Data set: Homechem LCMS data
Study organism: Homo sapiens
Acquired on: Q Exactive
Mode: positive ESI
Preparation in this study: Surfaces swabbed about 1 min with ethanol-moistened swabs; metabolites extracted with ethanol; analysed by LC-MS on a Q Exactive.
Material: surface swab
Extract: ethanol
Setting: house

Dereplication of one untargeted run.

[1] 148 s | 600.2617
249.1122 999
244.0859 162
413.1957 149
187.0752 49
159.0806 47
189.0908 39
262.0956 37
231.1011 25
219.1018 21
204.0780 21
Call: Unassigned.

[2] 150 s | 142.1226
97.1012 999 C7H13+ (CH3NO lost)
142.1227 920 C8H16NO+ precursor
83.0857 705 C6H11+ (C2H5NO lost)
125.0961 654 C8H13O+ (NH3 lost)
100.1121 180 C6H14N+ (C2H2O lost)
86.0601 160 C4H8NO+ (C4H8 lost)
107.0856 140 C8H11+ (H2O + NH3 lost)
100.0757 71 C5H10NO+ (C3H6 lost)
81.0701 59 C6H9+ (C2H7NO lost)
79.0544 44 C6H7+ (C2H9NO lost)
124.1122 31
83.0493 25
84.0809 23
Call: The ion is C8H16NO+.

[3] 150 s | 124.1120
124.1121 999 C8H14N+ precursor
79.0544 247 C6H7+ (C2H7N lost)
107.0855 162 C8H11+ (NH3 lost)
82.0653 78 C5H8N+ (C3H6 lost)
81.0700 69 C6H9+ (C2H5N lost)
83.0856 30 C6H11+ (C2H3N lost)
96.0807 20 C6H10N+ (C2H4 lost)
83.0731 17
105.0699 17
91.0542 16
109.0885 10
109.0648 10
97.1012 9
95.0729 6
95.0855 6
Call: The ion is C8H14N+.

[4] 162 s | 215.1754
198.1489 999 C11H20NO2+ (NH3 lost)
170.1540 252 C10H20NO+ (CH3NO lost)
95.0856 225 C7H11+
215.1754 166 C11H23N2O2+ precursor
153.0911 162
107.0856 133 C8H11+
135.0804 115
125.0961 111 C8H13O+ (C3H10N2O lost)
170.1176 59 C9H16NO2+ (C2H7N lost)
180.1381 32
159.1019 31
79.0545 29
114.0910 22
Call: C11H23N2O2+; most likely C11H22N2O2 as [M+H]+. No structure assigned.
Possible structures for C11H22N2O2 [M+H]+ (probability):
  CN(C)C(=O)CCCCCCCC(N)=O (in silico): 11%
  N'-ethylnonanediamide, CCNC(=O)CCCCCCCC(N)=O: 7%
  something else: 82%

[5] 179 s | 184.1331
121.1012 999 C9H13+ (CH5NO2 lost)
184.1331 933 C10H18NO2+ precursor
138.1277 567 C9H16N+ (CH2O2 lost)
139.1116 495 C9H15O+ (CH3NO lost)
93.0699 475 C7H9+ (C3H9NO2 lost)
97.1012 331 C7H13+ (C3H5NO2 lost)
81.0700 272 C6H9+
156.1383 234 C9H18NO+ (CO lost)
149.0962 222 C10H13O+ (H2O + NH3 lost)
97.0649 189 C6H9O+ (C4H9NO lost)
79.0544 170 C6H7+
95.0855 168 C7H11+ (C3H7NO2 lost)
107.0854 161 C8H11+ (C2H7NO2 lost)
100.0757 129
86.0602 126
111.1169 115 C8H15+ (C2H3NO2 lost)
131.0853 111 C10H11+ (2 H2O + NH3 lost)
83.0493 90 C5H7O+
Call: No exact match. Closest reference: Sebacic acid, O=C(O)CCCCCCCCC(=O)O ([M+H-H2O]+ 185.1172), shifted by -0.9840 (+HN -O). Ion formula C10H18NO2+. The formula is firmer than the structure.

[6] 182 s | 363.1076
151.0390 999 C8H7O3+
178.0624 428 C10H10O3+•
149.0598 356 C9H9O2+
196.0730 155 C10H12O4+•
121.0648 129 C8H9O+
177.0546 100 C10H9O3+
135.0441 94 C8H7O2+
137.0596 88 C8H9O2+
167.0702 79 C9H11O3+
153.0545 71 C8H9O3+
313.0710 68 C17H13O6+ (CH6O2 lost)
107.0489 68 C7H7O+
165.0547 66 C9H9O3+
133.0286 61 C8H5O2+
150.0675 56
166.0627 49
163.0389 48 C9H7O3+
195.0650 47 C10H11O4+
Call: C18H19O8+; most likely C18H18O8 as [M+H]+. No structure assigned.
Possible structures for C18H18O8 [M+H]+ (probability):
  COc1cc(C(=O)C(CO)Oc2ccc(C(=O)O)cc2OC)ccc1O (in silico): 18%
  something else: 82%

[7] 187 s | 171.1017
97.1012 999 C7H13+ (C2H2O3 lost)
83.0856 603 C6H11+ (C3H4O3 lost)
125.0961 493 C8H13O+ (CH2O2 lost)
107.0855 394 C8H11+ (CH2O2 + H2O lost)
79.0544 322 C6H7+ (C3H8O3 lost)
81.0700 203 C6H9+ (C3H6O3 lost)
143.0855 190
156.0930 179
111.0443 149 C6H7O2+ (C3H8O lost)
93.0698 128 C7H9+ (C2H6O3 lost)
139.0387 116
111.0803 96 C7H11O+ (C2H4O2 lost)
153.0906 90 C9H13O2+ (H2O lost)
95.0492 87 C6H7O+ (C3H8O2 lost)
89.0710 83
83.0495 82 C5H7O+ (C4H8O2 lost)
142.1467 82
171.1019 82 C9H15O3+ precursor
Call: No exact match. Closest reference: Terrein, CCCC1CC(=O)C(=O)C1=O ([M+H]+ 155.0703), shifted by +16.0313 (+CH4). Ion C9H15O3+, neutral C9H14O3. Treat the relationship as a lead only.

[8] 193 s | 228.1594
147.1169 999 C11H15+ (CH7NO3 lost)
165.1275 439 C11H17O+ (CH5NO2 lost)
175.1118 342 C12H15O+ (2 H2O + NH3 lost)
105.0702 227 C8H9+
193.1217 216 C12H17O2+ (H2O + NH3 lost)
119.0856 214 C9H11+
123.1167 204 C9H15+
157.1012 193 C12H13+ (H9NO3 lost)
81.0701 169 C6H9+
228.1592 161 C12H22NO3+ precursor
121.1014 156 C9H13+
91.0545 124 C7H7+
211.1329 115 C12H19O3+ (NH3 lost)
107.0856 109 C8H11+
210.1485 102
133.1011 99 C10H13+ (C2H9NO3 lost)
93.0697 89 C7H9+
109.0647 88 C7H9O+
Call: Level 3: related to the [M+H]+ ion of a known compound, NC(CCCCCC(=O)O)CCCCC(=O)O, with -H2O (-18.0106 Da). Ion formula C12H22NO3+. The formula is firmer than the structure.

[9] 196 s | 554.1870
149.0234 999 C8H5O3+
223.0601 347 C11H11O5+
297.0970 277 C14H17O7+
205.0496 155 C11H9O4+
519.1489 84 C25H27O12+ (H2O + NH3 lost)
75.0443 44 C3H7O2+
427.1027 32
279.0864 32
Call: C25H32NO13+; most likely C25H28O13 as [M+NH4]+. No structure assigned.

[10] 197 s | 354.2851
117.0910 999 C6H13O2+
309.2270 740 C15H33O6+ (C2H7N lost)
175.1324 256 C9H19O3+
336.2224 219
99.0805 51 C6H11O+
233.1741 44
203.2448 42
106.0732 39
Call: C17H40NO6+; most likely C17H36O6 as [M+NH4]+. No structure assigned. Likely class: Organooxygen compounds.
Possible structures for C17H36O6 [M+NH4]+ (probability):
  CCOCC(C)OCC(C)OCC(C)OCC(C)OCC(C)O: 43%
  CCOC(C)COC(C)COC(C)COC(C)COC(C)CO: 11%
  CCOCCCOCCCOCCCOCCCOCCCO (in silico): 3%
  something else: 43%

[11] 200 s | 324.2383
115.0754 999 C6H11O2+
97.0648 302 C6H9O+
117.0905 66 C6H13O2+
131.0703 48 C6H11O3+
111.0806 46 C7H11O+
301.0946 33
75.0443 31
280.1599 25
175.1325 23
95.0492 21
271.7125 21
Call: C15H34NO6+; most likely C15H30O6 as [M+NH4]+. No structure assigned.

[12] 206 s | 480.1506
149.0235 999 C8H5O3+
223.0603 405 C11H11O5+
205.0500 112 C11H9O4+
297.0953 97
445.1130 52 C22H21O10+ (H2O + NH3 lost)
75.0444 32
190.8776 22
Call: C22H26NO11+; most likely C22H22O11 as [M+NH4]+. No structure assigned.
Possible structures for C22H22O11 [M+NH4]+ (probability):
  O=C(O)c1ccccc1C(=O)OCC(O)COC(=O)c1ccccc1C(=O)OCC(O)CO: 24%
  something else: 76%

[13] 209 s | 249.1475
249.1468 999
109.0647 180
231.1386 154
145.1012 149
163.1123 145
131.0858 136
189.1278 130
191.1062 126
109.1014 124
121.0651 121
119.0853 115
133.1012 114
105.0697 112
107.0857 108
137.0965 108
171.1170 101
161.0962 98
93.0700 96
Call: No annotation.

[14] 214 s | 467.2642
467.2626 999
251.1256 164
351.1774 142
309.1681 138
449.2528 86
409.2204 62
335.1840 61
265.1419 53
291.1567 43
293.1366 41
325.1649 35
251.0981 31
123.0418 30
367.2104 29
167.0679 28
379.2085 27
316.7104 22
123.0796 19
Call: Not annotated.

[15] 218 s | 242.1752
161.1325 999 C12H17+ (CH7NO3 lost)
179.1432 525 C12H19O+ (CH5NO2 lost)
189.1275 369 C13H17O+ (2 H2O + NH3 lost)
95.0856 347 C7H11+
171.1170 294 C13H15+ (H9NO3 lost)
207.1380 241 C13H19O2+ (H2O + NH3 lost)
81.0701 223 C6H9+
119.0857 191 C9H11+
123.0804 182 C8H11O+
242.1759 180 C13H24NO3+ precursor
133.1013 162 C10H13+
225.1481 131 C13H21O3+ (NH3 lost)
137.1326 131 C10H17+
105.0699 105 C8H9+
97.0650 100 C6H9O+
135.1169 98 C10H15+
147.1167 85 C11H15+ (C2H9NO3 lost)
83.0857 79 C6H11+
Call: The ion is C13H24NO3+.

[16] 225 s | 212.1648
212.1648 999 C12H22NO2+ precursor
166.1593 856 C11H20N+ (CH2O2 lost)
149.1327 606 C11H17+ (CH5NO2 lost)
83.0858 376 C6H11+
93.0700 278 C7H9+
81.0702 275 C6H9+
107.0856 248 C8H11+
167.1432 189 C11H19O+ (CH3NO lost)
121.1013 172 C9H13+ (C3H9NO2 lost)
184.1698 129 C11H22NO+ (CO lost)
95.0857 125 C7H11+
111.0806 120 C7H11O+
97.0649 109 C6H9O+
109.1014 95 C8H13+
159.1171 95 C12H15+ (2 H2O + NH3 lost)
100.0759 90 C5H10NO+
79.0545 82 C6H7+
114.0917 82 C6H12NO+ (C6H10O lost)
Call: The ion is C12H22NO2+.

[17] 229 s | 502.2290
149.0235 999 C8H5O3+
245.1386 862 C12H21O5+
125.0962 414 C8H13O+
189.1124 348 C9H17O4+
223.0605 326 C11H11O5+
97.1014 280 C7H13+
467.1920 264 C23H31O10+ (H2O + NH3 lost)
227.1278 196 C12H19O4+
107.0856 99 C8H11+
171.1018 87 C9H15O3+
393.1562 59 C20H25O8+
83.0858 50 C6H11+
449.1805 47 C23H29O9+ (2 H2O + NH3 lost)
75.0444 45 C3H7O2+
205.0497 37
301.1651 35
81.0700 33
153.0909 33
Call: C23H36NO11+; most likely C23H32O11 as [M+NH4]+. No structure assigned.

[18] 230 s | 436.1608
179.0704 999 C10H11O3+
105.0335 416 C7H5O+
149.0233 221 C8H5O3+
123.0442 116 C7H7O2+
223.0602 88 C11H11O5+
378.2328 34
79.0544 33
110.9908 26
148.0186 23
95.0858 23
Call: C21H26NO9+; most likely C21H22O9 as [M+NH4]+. No structure assigned.

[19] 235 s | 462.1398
149.0235 999 C8H5O3+
205.0498 275 C11H9O4+
297.0973 225 C14H17O7+
427.1027 157 C22H19O9+ (H2O + NH3 lost)
223.0604 137 C11H11O5+
279.0868 38
75.0443 24
Call: C22H24NO10+; most likely C22H20O10 as [M+NH4]+. No structure assigned.

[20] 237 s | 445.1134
149.0236 999 C8H5O3+
205.0498 177 C11H9O4+
297.0974 121 C14H17O7+
223.0603 84 C11H11O5+
75.0443 35
121.0284 23
Call: Best ion formula, uncertain: C22H21O10+.
